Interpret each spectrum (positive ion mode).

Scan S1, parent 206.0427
104.050 7 C7H6N+
105.020 5
121.069 4
132.044 58 C8H6NO+ (C2H2O3 lost)
133.048 13
151.082 5
160.038 7 C9H6NO2+ (CH2O2 lost)
178.049 100 C9H8NO3+ (CO lost)
179.052 9
[M+H]+, C10H7NO4, c1ccc2c(=O)cc(C(=O)O)[nH]c2c1O, xanthurenic acid [level 2]. Belongs to Quinolines and derivatives. RT = 53 s

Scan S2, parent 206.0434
131.062 2
132.042 70
133.049 2
138.967 2
160.037 13
162.044 2
163.098 2
177.981 2
178.048 100 C9H8NO3+ (CO lost)
179.053 11
[M+H]+, C10H7NO4, O=C(O)c1cc(=O)c2cccc(O)c2[nH]1, xanthurenic acid [level 2]. RT = 73 s

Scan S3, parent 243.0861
103.054 3 C8H7+
118.063 3
130.062 8
145.074 13
146.086 2
157.059 3
170.070 23 C10H8N3+ (C2H3NO2 lost)
172.086 100 C10H10N3+ (C2HNO2 lost)
173.088 8
190.093 6
198.009 2
198.065 51 C11H8N3O+ (CH3NO lost)
199.065 7
200.079 11
216.075 90 C11H10N3O2+ (HCN lost)
217.080 14
218.087 2
243.083 65
C12H10N4O2, seen as [M+H]+. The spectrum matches lumichrome, Cc1cc2nc3[nH]c(=O)[nH]c(=O)c3nc2cc1C (MSI level 2). RT = 203 s

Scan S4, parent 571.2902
253.191 5
281.224 3
397.309 7
415.318 21 C25H44NaO3+
416.323 9
473.321 19 C27H46NaO5+ (H2O4S lost)
474.329 7
491.333 100 C27H48NaO6+ (SO3 lost)
492.339 28
493.337 4
509.339 3
533.224 8
534.224 3
535.228 4
551.240 5
552.231 2
553.255 3
569.246 10
Likely formula C27H48O9S ([M+Na]+, ion C27H48NaO9S+). Likely class: Steroids and steroid derivatives. Estimated probability 0.94. RT = 243 s.
Chance of each structure for C27H48O9S [M+Na]+: 5beta-scymnol sulfate, CC(CCC(O)C(CO)COS(=O)(=O)O)C1CCC2C3C(O)CC4CC(O)CCC4(C)C3CC(O)C12C, p=30%; not listed, p=70%

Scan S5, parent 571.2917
253.190 3
397.305 5 C25H42NaO2+
398.314 2
415.320 12
416.326 6
473.320 23 C27H46NaO5+ (H2O4S lost)
474.326 6
491.333 100 C27H48NaO6+ (SO3 lost)
492.335 29
493.332 4
533.230 6
534.225 3
551.231 2
553.248 2
569.247 7
Likely formula C27H48O9S ([M+Na]+, ion C27H48NaO9S+). Estimated probability 0.96. RT = 245 s.
Chance of each structure for C27H48O9S [M+Na]+: 5beta-scymnol sulfate, CC(CCC(O)C(CO)COS(=O)(=O)O)C1CCC2C3C(O)CC4CC(O)CCC4(C)C3CC(O)C12C, p=30%; not listed, p=70%

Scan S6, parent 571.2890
253.195 3
397.312 2
415.321 8
416.321 3
473.324 26 C27H46NaO5+ (H2O4S lost)
474.326 7
491.333 100 C27H48NaO6+ (SO3 lost)
492.337 29
493.338 5
533.224 3
569.240 4
Likely formula C27H48O9S ([M+Na]+, ion C27H48NaO9S+). Estimated probability 0.99. RT = 259 s.
Chance of each structure for C27H48O9S [M+Na]+: 5beta-scymnol sulfate, CC(CCC(O)C(CO)COS(=O)(=O)O)C1CCC2C3C(O)CC4CC(O)CCC4(C)C3CC(O)C12C, p=30%; not listed, p=70%

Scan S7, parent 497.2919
145.101 17 C11H13+
159.115 14
185.132 12 C14H17+
187.148 12 C14H19+
199.146 17 C15H19+
201.162 13 C15H21+
213.162 23 C16H21+
215.178 18 C16H23+
227.178 21 C17H23+
241.193 14 C18H25+
253.193 54 C19H25+
254.198 15
255.208 17 C19H27+
281.224 35 C21H29+
381.313 59
382.319 19
399.325 100 C27H43O2+ (H2O4S lost)
400.326 29
The ion is C27H45O6S+. Estimated probability 1.00. RT = 271 s

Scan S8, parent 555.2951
399.322 4
439.316 5
457.329 31 C27H46NaO4+ (H2O4S lost)
458.330 9
475.337 100 C27H48NaO5+ (SO3 lost)
476.244 2
476.340 33
477.346 5
Likely formula C27H48O8S ([M+Na]+, ion C27H48NaO8S+). Likely class: Steroids and steroid derivatives. Estimated probability 1.00. RT = 273 s

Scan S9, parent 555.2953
199.148 2
363.301 3
381.308 3
399.328 2
417.327 2
439.316 11
440.317 2
457.327 42 C27H46NaO4+ (H2O4S lost)
458.329 15
459.327 2
475.210 2
475.337 100 C27H48NaO5+ (SO3 lost)
476.340 36
477.340 5
The ion is C27H48NaO8S+. Likely class: Steroids and steroid derivatives. Estimated probability 1.00. RT = 277 s

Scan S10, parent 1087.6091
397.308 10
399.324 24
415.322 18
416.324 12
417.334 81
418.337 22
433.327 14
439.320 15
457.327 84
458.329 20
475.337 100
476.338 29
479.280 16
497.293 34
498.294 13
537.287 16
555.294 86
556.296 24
The ion is C54H96NaO16S2+. Likely class: Steroids and steroid derivatives. Estimated probability 0.97. RT = 284 s

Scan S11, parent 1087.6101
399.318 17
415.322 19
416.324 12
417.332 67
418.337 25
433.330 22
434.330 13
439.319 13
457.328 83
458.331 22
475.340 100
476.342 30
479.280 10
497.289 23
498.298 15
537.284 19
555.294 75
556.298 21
The ion is C54H96NaO16S2+. Likely class: Steroids and steroid derivatives. Estimated probability 0.97. RT = 289 s

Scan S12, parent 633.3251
217.030 2
379.296 3
439.278 21 C26H40NaO4+
440.284 6
455.312 5
457.291 100 C26H42NaO5+
458.294 30
459.300 6
459.340 6
633.323 4 C32H50NaO11+ (precursor)
Likely formula C32H50O11 ([M+Na]+, ion C32H50NaO11+). Likely class: Steroids and steroid derivatives. Estimated probability 0.95. RT = 295 s

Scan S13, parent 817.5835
245.153 3
337.252 4 C24H33O+
355.261 100 C24H35O2+
356.266 26
357.266 3
373.272 46 C24H37O3+
374.275 12
The ion is C48H81O10+. Likely class: Steroids and steroid derivatives. Estimated probability 1.00. RT = 298 s.
Chance of each structure for C24H40O5 [2M+H]+: cholic acid, CC(CCC(=O)O)C1CCC2C3C(O)CC4CC(O)CCC4(C)C3CC(O)C12C, p=30%; not listed, p=70%

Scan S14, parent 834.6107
337.249 4
355.260 100 C24H35O2+
356.265 25
357.266 3
373.189 3
373.272 92 C24H37O3+
374.275 24
375.279 3
391.280 8
426.322 19 C24H44NO5+
427.325 4
431.275 7
The ion is C48H84NO10+. Estimated probability 0.97. RT = 299 s

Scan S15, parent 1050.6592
365.317 15 C27H41+
383.329 34 C27H43O+
399.323 11 C27H43O2+
401.340 38 C27H45O2+
402.338 10
417.333 14 C27H45O3+
436.377 22 C27H50NO3+
441.333 32 C29H45O3+
454.386 36 C27H52NO4+
455.392 10
459.342 45 C29H47O4+
463.285 74
464.292 25
481.296 100
482.299 33
517.321 11
534.345 27
539.303 35
Likely formula C27H48O7S ([2M+NH4]+, ion C54H100NO14S2+). Likely class: Steroids and steroid derivatives. Another ion of the same compound would help confirm this. Estimated probability 0.92. RT = 321 s

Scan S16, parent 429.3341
145.099 55
157.101 44 C12H13+
157.119 38
159.115 59 C12H15+
171.115 40
185.132 54 C14H17+
199.148 58 C15H19+
201.165 37 C15H21+
211.148 73 C16H19+
213.163 100 C16H21+
225.164 37 C17H21+
227.177 65 C17H23+
241.192 36
251.178 80
253.193 52 C19H25+
295.241 62 C22H31+
393.313 54 C28H41O+ (2 H2O lost)
411.323 94 C28H43O2+ (H2O lost)
Level 3: related to the [M+H-2H2O]+ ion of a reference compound, CC(CO)C(O)CCC(C)C1CCC2C3C(O)CC4CC(O)CCC4(C)C3CC(O)C12C, with +C (+12.0000 Da). Ion formula C28H45O3+. Treat the relationship as a lead only. RT = 349 s

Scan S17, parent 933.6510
203.180 4
243.213 5
257.219 3
361.287 22
362.290 4
379.297 99
380.302 21
381.313 10
395.293 6
397.307 86
398.312 24
399.319 8 C25H44NaO2+
400.323 4
415.323 11 C27H43O3+
433.335 5 C27H45O4+
465.302 100 C30H41O4+
466.306 25
467.305 6
The ion is C54H95KNaO8+. Another ion of the same compound would help confirm this. Estimated probability 0.92. RT = 364 s

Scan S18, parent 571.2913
140.072 3
183.029 3
185.132 3
201.040 3
299.251 3
360.318 3
434.234 5
457.315 3
473.316 22
473.364 4
474.278 5
474.321 9
491.254 13
491.334 100 C27H48NaO6+ (SO3 lost)
492.285 5
492.332 21
493.345 5
569.340 6
Likely formula C27H48O9S ([M+Na]+, ion C27H48NaO9S+). Likely class: Steroids and steroid derivatives. Estimated probability 0.95. RT = 405 s.
Chance of each structure for C27H48O9S [M+Na]+: 5beta-scymnol sulfate, CC(CCC(O)C(CO)COS(=O)(=O)O)C1CCC2C3C(O)CC4CC(O)CCC4(C)C3CC(O)C12C, p=30%; not listed, p=70%

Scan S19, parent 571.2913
107.094 4
123.086 4
142.934 4
178.071 4
201.120 5
220.229 4
231.217 5
341.167 4
412.238 4
461.267 5
473.319 29 C27H46NaO5+ (H2O4S lost)
474.325 11
489.304 4
491.336 100 C27H48NaO6+ (SO3 lost)
492.330 41
493.245 4
493.333 7
Likely formula C27H48O9S ([M+Na]+, ion C27H48NaO9S+). Likely class: Steroids and steroid derivatives. Estimated probability 0.97. RT = 413 s.
Chance of each structure for C27H48O9S [M+Na]+: 5beta-scymnol sulfate, CC(CCC(O)C(CO)COS(=O)(=O)O)C1CCC2C3C(O)CC4CC(O)CCC4(C)C3CC(O)C12C, p=30%; not listed, p=70%

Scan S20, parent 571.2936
97.101 5 C7H13+
113.054 6
116.066 6
135.002 5
149.134 6 C11H17+
189.172 8
217.180 5 C12H25O3+
228.083 5
319.291 6
341.188 5
375.363 15
394.429 5
473.321 52 C27H46NaO5+ (H2O4S lost)
491.203 6
491.248 8
491.336 100 C27H48NaO6+ (SO3 lost)
492.339 26
493.333 11
Likely formula C27H48O9S ([M+Na]+, ion C27H48NaO9S+). Likely class: Steroids and steroid derivatives. Estimated probability 0.94. RT = 415 s.
Chance of each structure for C27H48O9S [M+Na]+: 5beta-scymnol sulfate, CC(CCC(O)C(CO)COS(=O)(=O)O)C1CCC2C3C(O)CC4CC(O)CCC4(C)C3CC(O)C12C, p=30%; not listed, p=70%

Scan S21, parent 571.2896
243.067 4
473.251 5
473.314 28 C25H45O8+ (C2H3NaOS lost)
474.336 14
491.334 100 C27H48NaO6+ (SO3 lost)
492.241 5
492.338 24
493.339 4
501.360 11
535.398 5
569.397 5
Likely formula C27H48O9S ([M+Na]+, ion C27H48NaO9S+). Estimated probability 0.96. RT = 452 s.
Chance of each structure for C27H48O9S [M+Na]+: 5beta-scymnol sulfate, CC(CCC(O)C(CO)COS(=O)(=O)O)C1CCC2C3C(O)CC4CC(O)CCC4(C)C3CC(O)C12C, p=30%; not listed, p=70%

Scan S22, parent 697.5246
124.999 3
146.981 30
164.988 4
184.070 37
389.248 2
474.459 4
492.474 3
514.349 6
514.459 100
515.385 3
515.457 43
516.462 10
571.305 3
638.317 4
638.447 51 C34H66NNaO6P+ (C3H9N lost)
639.457 22
640.453 7
697.523 19 C37H75N2NaO6P+ (precursor)
Likely formula C37H75N2O6P ([M+Na]+, ion C37H75N2NaO6P+). Likely class: Sphingolipids. Estimated probability 0.97. RT = 470 s

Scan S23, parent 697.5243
146.978 20
184.075 24
226.952 11
264.264 11 C16H35NNa+
360.316 13
514.360 6
514.454 100
515.455 26
516.469 29
517.474 6
528.482 5
638.454 42 C34H66NNaO6P+ (C3H9N lost)
639.448 16 C33H65N2NaO6P+ (C4H10 lost)
640.389 7
640.454 18
652.469 7 C35H68NNaO6P+ (C2H7N lost)
694.568 7
697.521 17 C37H75N2NaO6P+ (precursor)
Likely formula C37H75N2O6P ([M+Na]+, ion C37H75N2NaO6P+). Estimated probability 0.93. RT = 506 s

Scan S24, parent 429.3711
135.079 5 C9H11O+
137.094 6
149.095 15 C10H13O+
158.966 6
163.111 16 C11H15O+
165.089 100 C10H13O2+
166.091 12
175.108 8
177.090 28 C11H13O2+
179.107 5 C11H15O2+
191.107 21 C12H15O2+
192.111 5
201.124 5
205.122 18 C13H17O2+
219.135 10
233.153 8 C15H21O2+
247.168 5 C16H23O2+
429.371 10 C29H49O2+ (precursor)
The ion is C29H49O2+. Likely class: Prenol lipids. Estimated probability 0.98. RT = 529 s.
Chance of each structure for C29H48O2 [M+H]+: Cc1c(C)c2c(c(C)c1O)CCC(C)(C=CCC(C)CCCC(C)CCCC(C)C)O2, p=26%; not listed, p=74%

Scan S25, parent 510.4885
228.235 3
252.264 13
253.275 3
256.256 3
264.266 100 C18H34N+
265.269 24
266.277 3
282.276 17 C18H36NO+
283.277 7
[M+H]+ of Cer 18:1;O2/14:0, C32H63NO3 (rule-based lipid annotation). RT = 535 s

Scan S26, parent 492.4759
96.078 5
120.972 4
184.889 4
218.903 6
226.956 9
252.240 6
252.273 9
264.187 6
264.268 100 C18H34N+
265.272 24
282.269 13
419.341 7
427.353 5
474.474 4
489.314 4
489.350 5
489.402 4
Head-group and chain ions give ceramide: Cer 18:1;O2/14:0, C32H63NO3, [M+H-H2O]+. RT = 536 s

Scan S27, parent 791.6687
164.918 3
407.214 3
407.326 100 C27H44NaO+
408.325 32
409.327 3
425.337 57
426.339 16
427.346 4
448.351 8
The ion is C54H88NaO2+. Likely class: Steroids and steroid derivatives. Estimated probability 0.97. RT = 556 s

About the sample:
Source given for the study: animalia
Mass spectrometer: maXis
Preparation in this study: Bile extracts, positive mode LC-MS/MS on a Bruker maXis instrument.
Material: bile
Method: positive mode LC-MS/MS, maXis
Study: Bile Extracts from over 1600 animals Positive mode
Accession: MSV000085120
